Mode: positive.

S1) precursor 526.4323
strong (>30%): 89.061 133.086 177.112 327.202 [C14H31O8+]
medium (5-30%): 134.087 221.140 283.174 [C12H27O7+] 328.204
Result: Likely formula C27H56O8 ([M+NH4]+, ion C27H60NO8+). Elutes at 8.1 min.
Ranked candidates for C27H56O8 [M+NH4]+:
  CCCCCCCCCCCCCOCCOCCOCCOCCOCCOCCOCCO (0.19)
  CCCCCCCCCCCC(C)OCCOCCOCCOCCOCCOCCOCCO (in silico) (0.10)
  other (0.71)

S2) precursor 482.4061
strong (>30%): 89.061 133.086 177.112 283.175 [C12H27O7+] 480.514
medium (5-30%): 239.150 [C10H23O6+] 437.181
Result: Likely formula C25H52O7 ([M+NH4]+, ion C25H56NO7+). Elutes at 8.2 min.
Ranked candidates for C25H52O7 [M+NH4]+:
  CCCCCCCCCCCCCOCCOCCOCCOCCOCCOCCO (0.23)
  CCCCCCCCCCCC(C)OCCOCCOCCOCCOCCOCCO (in silico) (0.10)
  other (0.67)

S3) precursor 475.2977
strong (>30%): 251.047 [C12H12O4P+] 307.110 [C16H20O4P+] 363.173 [C20H28O4P+]
medium (5-30%): 252.050 308.113 364.176 419.237
weak (<5%): 175.015 325.122 365.178
Result: Likely formula C28H43O4P ([M+H]+, ion C28H44O4P+). Class: Organic phosphoric acids and derivatives. Elutes at 8.3 min.
Ranked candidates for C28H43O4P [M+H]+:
  bis(2,4-ditert-butylphenyl) hydrogen phosphate, CC(C)(C)c1ccc(OP(=O)(O)Oc2ccc(C(C)(C)C)cc2C(C)(C)C)c(C(C)(C)C)c1 (0.30)
  bis(2,6-ditert-butylphenyl) hydrogen phosphate, CC(C)(C)c1cccc(C(C)(C)C)c1OP(=O)(O)Oc1c(C(C)(C)C)cccc1C(C)(C)C (0.07)
  CC(C)(C)CC(C)(C)c1ccc(OP(=O)(O)Oc2ccc(C(C)(C)CC(C)(C)C)cc2)cc1 (0.04)
  bis(3,5-ditert-butylphenyl) hydrogen phosphate, CC(C)(C)c1cc(OP(=O)(O)Oc2cc(C(C)(C)C)cc(C(C)(C)C)c2)cc(C(C)(C)C)c1 (0.03)
  other (0.56)

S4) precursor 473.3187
strong (>30%): 305.130 [C17H22O3P+] 361.193 [C21H30O3P+]
medium (5-30%): 249.067 [C13H14O3P+] 306.134 362.196 417.256 [C25H38O3P+ loss of C4H8] 418.260
weak (<5%): 250.071 363.199 473.320 [precursor]
Result: Likely formula C29H45O3P ([M+H]+, ion C29H46O3P+). Elutes at 9.8 min.
Ranked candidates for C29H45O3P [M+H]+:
  CC(C)(C)c1ccc(OP(C)(=O)Oc2ccc(C(C)(C)C)cc2C(C)(C)C)c(C(C)(C)C)c1 (0.25)
  bis(2,4-ditert-butylphenyl) methyl phosphite, COP(Oc1ccc(C(C)(C)C)cc1C(C)(C)C)Oc1ccc(C(C)(C)C)cc1C(C)(C)C (0.14)
  Cc1cc(C(C)(C)C)c(OP(O)Oc2ccc(C(C)(C)C)cc2C(C)(C)C)c(C(C)(C)C)c1 (0.11)
  other (0.50)

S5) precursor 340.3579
strong (>30%): 340.358 [precursor]
medium (5-30%): 88.076 [C4H10NO+]
weak (<5%): 71.050 [C4H7O+] 89.079 270.318 338.341
Result: Likely formula C22H45NO ([M+H]+, ion C22H46NO+). Elutes at 10.0 min.
Ranked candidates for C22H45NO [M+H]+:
  N-octadecylbutanamide, CCCCCCCCCCCCCCCCCCNC(=O)CCC (0.06)
  2-methyl-N-octadecylpropanamide, CCCCCCCCCCCCCCCCCCNC(=O)C(C)C (0.04)
  4-octadecylmorpholine, CCCCCCCCCCCCCCCCCCN1CCOCC1 (0.03)
  other (0.87)

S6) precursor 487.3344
strong (>30%): 319.146 [C18H24O3P+] 375.208 [C22H32O3P+]
medium (5-30%): 263.083 [C14H16O3P+] 320.149 376.214 [C22H33O3P+•] 431.270 [C26H40O3P+ loss of C4H8] 432.280 487.333 [precursor]
weak (<5%): 187.054
Result: Likely formula C30H47O3P ([M+H]+, ion C30H48O3P+). Elutes at 10.0 min.
Ranked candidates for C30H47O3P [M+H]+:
  CCP(=O)(Oc1ccc(C(C)(C)C)cc1C(C)(C)C)Oc1ccc(C(C)(C)C)cc1C(C)(C)C (in silico) (0.08)
  bis(2,4-ditert-butyl-6-methylphenyl) hydrogen phosphite, Cc1cc(C(C)(C)C)cc(C(C)(C)C)c1OP(O)Oc1c(C)cc(C(C)(C)C)cc1C(C)(C)C (0.06)
  bis(2,4-ditert-butylphenyl) ethyl phosphite, CCOP(Oc1ccc(C(C)(C)C)cc1C(C)(C)C)Oc1ccc(C(C)(C)C)cc1C(C)(C)C (0.04)
  bis(2,6-ditert-butyl-4-methylphenyl) hydrogen phosphite, Cc1cc(C(C)(C)C)c(OP(O)Oc2c(C(C)(C)C)cc(C)cc2C(C)(C)C)c(C(C)(C)C)c1 (0.04)
  other (0.78)

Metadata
Source given for the study: food metagenome
Mass spectrometer: maXis
Method: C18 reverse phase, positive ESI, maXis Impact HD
Material: beverage
Extract: ethanol-water
Data set: GFOP - Food - Plate1-26;28
Tags: Food, Global FoodOmics, GFOP, Beverage
